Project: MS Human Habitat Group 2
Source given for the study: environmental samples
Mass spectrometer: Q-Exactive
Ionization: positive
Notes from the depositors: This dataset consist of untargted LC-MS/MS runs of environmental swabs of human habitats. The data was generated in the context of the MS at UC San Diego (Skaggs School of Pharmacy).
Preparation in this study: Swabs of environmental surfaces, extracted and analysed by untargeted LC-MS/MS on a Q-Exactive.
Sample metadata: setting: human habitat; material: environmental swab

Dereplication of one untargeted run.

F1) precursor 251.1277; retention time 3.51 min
* 81.070/49 = C6H9+
* 85.065/50 = C5H9O+
* 93.070/89 = C7H9+
* 95.050/35 = C6H7O+
* 95.087/42
* 99.044/100 = C5H7O2+
* 105.070/48 = C8H9+
* 107.086/58 = C8H11+
* 109.065/43 = C7H9O+
* 109.102/50 = C8H13+
* 111.081/40 = C7H11O+
* 121.101/33 = C9H13+
* 123.081/51
* 125.096/42
* 131.086/36 = C10H11+
* 133.101/64 = C10H13+
* 145.101/63 = C11H13+
* 147.117/39 = C11H15+
* 151.112/40 = C10H15O+
* 173.096/53 = C12H13O+
* 175.112/46 = C12H15O+
* 187.112/60 = C13H15O+
* 191.106/43 = C12H15O2+
* 205.122/33 = C13H17O2+
* 215.107/52 = C14H15O2+
* 233.117/45 = C14H17O3+
* 233.157/51
* 251.131/61
Interpretation: The ion is C14H19O4+.

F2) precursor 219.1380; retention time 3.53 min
* 81.070/48 = C6H9+
* 83.050/21 = C5H7O+
* 91.055/20 = C7H7+
* 93.070/34 = C7H9+
* 95.050/24 = C6H7O+
* 95.087/22
* 105.070/47 = C8H9+
* 107.086/29 = C8H11+
* 109.065/29 = C7H9O+
* 119.087/49
* 121.065/17 = C8H9O+
* 123.081/19
* 131.086/64 = C10H11+
* 133.101/36 = C10H13+
* 135.081/23
* 143.086/24 = C11H11+
* 145.101/36 = C11H13+
* 147.117/21 = C11H15+
* 157.101/34 = C12H13+
* 159.117/65 = C12H15+
* 161.096/34 = C11H13O+
* 173.132/81 = C13H17+
* 175.112/24 = C12H15O+
* 175.148/18 = C13H19+
* 177.091/19 = C11H13O2+
* 201.127/32 = C14H17O+
* 203.107/18 = C13H15O2+
* 219.138/100 = precursor
Interpretation: The ion is C14H19O2+.

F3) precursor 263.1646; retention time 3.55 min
* 81.070/45 = C6H9+
* 85.065/32 = C5H9O+
* 93.070/58 = C7H9+
* 95.050/36 = C6H7O+
* 95.086/52 = C7H11+
* 99.044/34 = C5H7O2+
* 105.070/58 = C8H9+
* 107.086/65 = C8H11+
* 109.065/36 = C7H9O+
* 110.097/36
* 119.086/63 = C9H11+
* 123.081/36
* 131.086/42 = C10H11+
* 133.101/48 = C10H13+
* 135.080/33
* 145.101/73 = C11H13+
* 149.096/43 = C10H13O+
* 159.117/55 = C12H15+
* 161.096/40 = C11H13O+
* 161.132/31 = C12H17+
* 173.060/31
* 185.133/36 = C14H17+
* 187.112/41 = C13H15O+
* 187.148/100 = C14H19+
* 203.143/33 = C14H19O+
* 205.122/39 = C13H17O2+
* 222.185/43
* 245.154/36 = C16H21O2+
Interpretation: The ion is C16H23O3+.

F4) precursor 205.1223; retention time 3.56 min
* 81.070/4
* 91.055/4
* 93.070/3
* 95.050/9 = C6H7O+
* 95.086/4 = C7H11+
* 99.044/3
* 105.070/5 = C8H9+
* 107.086/4
* 109.029/5 = C6H5O2+
* 109.065/100 = C7H9O+
* 110.068/8
* 119.049/6 = C8H7O+
* 119.086/5 = C9H11+
* 121.065/3
* 123.081/6
* 145.101/10 = C11H13+
* 147.044/6 = C9H7O2+
* 147.080/4 = C10H11O+
* 149.096/7 = C10H13O+
* 151.075/4 = C9H11O2+
* 159.117/5 = C12H15+
* 161.096/3
* 163.112/7 = C11H15O+
* 164.047/6
* 179.070/8
* 187.112/8 = C13H15O+
* 192.042/3
* 205.122/13 = precursor
Interpretation: The ion is C13H17O2+.

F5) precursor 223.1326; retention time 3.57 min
* 81.070/10 = C6H9+
* 93.070/7 = C7H9+
* 95.050/21 = C6H7O+
* 95.086/13 = C7H11+
* 97.065/6 = C6H9O+
* 99.044/24 = C5H7O2+
* 105.070/8 = C8H9+
* 107.086/10 = C8H11+
* 109.065/100 = C7H9O+
* 110.070/9
* 119.086/11 = C9H11+
* 121.066/6
* 121.101/15 = C9H13+
* 123.081/15
* 125.098/5
* 135.080/6
* 137.096/7 = C9H13O+
* 145.101/13 = C11H13+
* 147.080/7 = C10H11O+
* 149.096/9 = C10H13O+
* 159.117/9 = C12H15+
* 161.096/12 = C11H13O+
* 163.112/14 = C11H15O+
* 187.112/11 = C13H15O+
* 205.122/27 = C13H17O2+
* 206.126/5
* 207.138/11
* 223.136/7 = precursor
Interpretation: The ion is C13H19O3+.

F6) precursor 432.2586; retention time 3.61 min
* 79.056/7
* 81.071/10
* 83.087/9
* 93.070/12 = C7H9+
* 95.050/8 = C6H7O+
* 95.086/10 = C7H11+
* 97.102/23 = C7H13+
* 99.044/11 = C5H7O2+
* 107.086/26 = C8H11+
* 109.065/8 = C7H9O+
* 109.101/7 = C8H13+
* 111.081/7 = C7H11O+
* 123.044/12 = C7H7O2+
* 123.081/7
* 125.096/42
* 135.080/19
* 142.123/9 = C8H16NO+
* 153.091/17 = C9H13O2+
* 163.039/8 = C9H7O3+
* 170.117/100 = C9H16NO2+
* 171.120/11
* 181.049/13 = C9H9O4+
* 189.112/32 = C9H17O4+
* 227.127/38 = C12H19O4+
* 244.154/13 = C12H22NO4+
* 245.138/33 = C12H21O5+
* 399.200/8
* 414.239/22
Interpretation: C21H38NO8+; most likely C21H37NO8 as [M+H]+. No structure assigned.

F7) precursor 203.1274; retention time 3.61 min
* 79.055/9 = C6H7+
* 81.070/11 = C6H9+
* 83.086/100 = C6H11+
* 93.070/14 = C7H9+
* 95.050/10 = C6H7O+
* 95.086/13 = C7H11+
* 97.102/36 = C7H13+
* 105.070/10 = C8H9+
* 107.086/19 = C8H11+
* 109.065/70 = C7H9O+
* 111.081/69 = C7H11O+
* 119.086/11 = C9H11+
* 121.065/10 = C8H9O+
* 125.096/48
* 129.091/12 = C7H13O2+
* 131.086/7 = C10H11+
* 135.080/11
* 139.075/44 = C8H11O2+
* 143.086/9
* 145.101/20
* 147.080/7
* 153.091/7 = C9H13O2+
* 157.086/40 = C8H13O3+
* 157.122/18 = C9H17O2+
* 159.117/12
* 163.111/8
* 185.132/8
* 203.127/52 = precursor
Interpretation: The ion is C10H19O4+.

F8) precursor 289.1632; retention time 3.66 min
* 81.070/20 = C6H9+
* 83.050/18 = C5H7O+
* 83.086/17 = C6H11+
* 93.070/13 = C7H9+
* 95.051/10
* 95.086/11 = C7H11+
* 97.102/55 = C7H13+
* 101.060/65 = C5H9O2+
* 105.070/9 = C8H9+
* 107.086/23 = C8H11+
* 109.065/10 = C7H9O+
* 111.044/77 = C6H7O2+
* 119.087/10
* 121.101/10 = C9H13+
* 123.081/8
* 125.096/100
* 126.101/9
* 129.055/55 = C6H9O3+
* 133.103/9
* 135.080/15
* 143.107/57 = C8H15O2+
* 145.101/10 = C11H13+
* 147.065/38 = C6H11O4+
* 149.096/10 = C10H13O+
* 163.111/9 = C11H15O+
* 170.156/8
* 253.147/14
* 273.188/12
Interpretation: The ion is C14H25O6+.

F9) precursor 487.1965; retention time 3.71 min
* 81.070/4
* 89.060/4 = C4H9O2+
* 93.070/4 = C7H9+
* 95.050/4 = C6H7O+
* 99.044/4 = C5H7O2+
* 105.070/5 = C8H9+
* 107.049/21 = C7H7O+
* 107.086/6 = C8H11+
* 109.065/5 = C7H9O+
* 119.086/4 = C9H11+
* 121.066/4
* 125.096/7
* 133.065/23 = C9H9O+
* 137.060/4
* 147.080/9 = C10H11O+
* 149.096/4
* 153.055/12 = C8H9O3+
* 161.096/5 = C11H13O+
* 177.055/19 = C10H9O3+
* 178.062/13 = C10H10O3+•
* 179.070/7 = C10H11O3+
* 185.096/7 = C13H13O+
* 191.070/9 = C11H11O3+
* 219.101/4 = C13H15O3+
* 245.081/4 = C14H13O4+
* 271.097/4
* 325.143/100 = C20H21O4+
* 326.147/25
Interpretation: Level 4: C26H31O9+.

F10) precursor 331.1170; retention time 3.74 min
* 81.070/20 = C6H9+
* 83.050/14 = C5H7O+
* 93.070/17 = C7H9+
* 95.050/13 = C6H7O+
* 95.086/25 = C7H11+
* 99.046/14
* 107.086/17 = C8H11+
* 109.065/15 = C7H9O+
* 109.101/16 = C8H13+
* 115.087/41
* 116.036/21
* 116.071/12
* 119.087/12
* 121.101/13 = C9H13+
* 123.082/12
* 127.075/24 = C7H11O2+
* 133.102/12 = C10H13+
* 137.060/52 = C8H9O2+
* 149.060/16 = C9H9O2+
* 149.096/11 = C10H13O+
* 162.040/16
* 167.070/57 = C9H11O3+
* 174.076/12
* 198.188/26
* 211.075/13 = C14H11O2+
* 251.168/13
* 288.099/16 = C16H16O5+•
* 331.117/100 = precursor
Interpretation: The ion is C18H19O6+.

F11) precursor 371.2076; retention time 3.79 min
* 79.056/26
* 81.070/81 = C6H9+
* 83.050/30 = C5H7O+
* 83.086/42 = C6H11+
* 93.070/41 = C7H9+
* 95.050/33 = C6H7O+
* 95.086/99 = C7H11+
* 97.065/23 = C6H9O+
* 97.102/29 = C7H13+
* 99.044/45 = C5H7O2+
* 105.070/28 = C8H9+
* 107.086/52 = C8H11+
* 109.065/35 = C7H9O+
* 109.102/43 = C8H13+
* 111.081/36 = C7H11O+
* 119.086/37 = C9H11+
* 121.101/25 = C9H13+
* 123.082/28
* 125.098/52
* 133.101/28 = C10H13+
* 135.081/27
* 139.075/30 = C8H11O2+
* 145.101/22 = C11H13+
* 147.117/29 = C11H15+
* 149.096/40 = C10H13O+
* 175.099/28
* 189.115/27
* 371.206/100 = precursor
Interpretation: Formula only (level 4): C19H30O7, [M+H]+.

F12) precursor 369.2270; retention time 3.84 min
* 79.055/34 = C6H7+
* 81.070/64 = C6H9+
* 83.050/26 = C5H7O+
* 83.086/36 = C6H11+
* 93.070/44 = C7H9+
* 95.050/31 = C6H7O+
* 95.086/63 = C7H11+
* 97.065/24 = C6H9O+
* 97.102/56 = C7H13+
* 99.045/23 = C5H7O2+
* 105.070/30 = C8H9+
* 107.086/57 = C8H11+
* 109.065/33 = C7H9O+
* 109.102/44 = C8H13+
* 111.081/32 = C7H11O+
* 119.086/35 = C9H11+
* 121.101/31 = C9H13+
* 123.081/30
* 125.096/95
* 133.101/27 = C10H13+
* 135.080/33
* 145.101/26 = C11H13+
* 147.117/28 = C11H15+
* 149.096/23 = C10H13O+
* 153.091/38 = C9H13O2+
* 189.112/75 = C9H17O4+
* 227.127/24
* 369.228/100 = precursor
Interpretation: The ion is C20H33O6+.
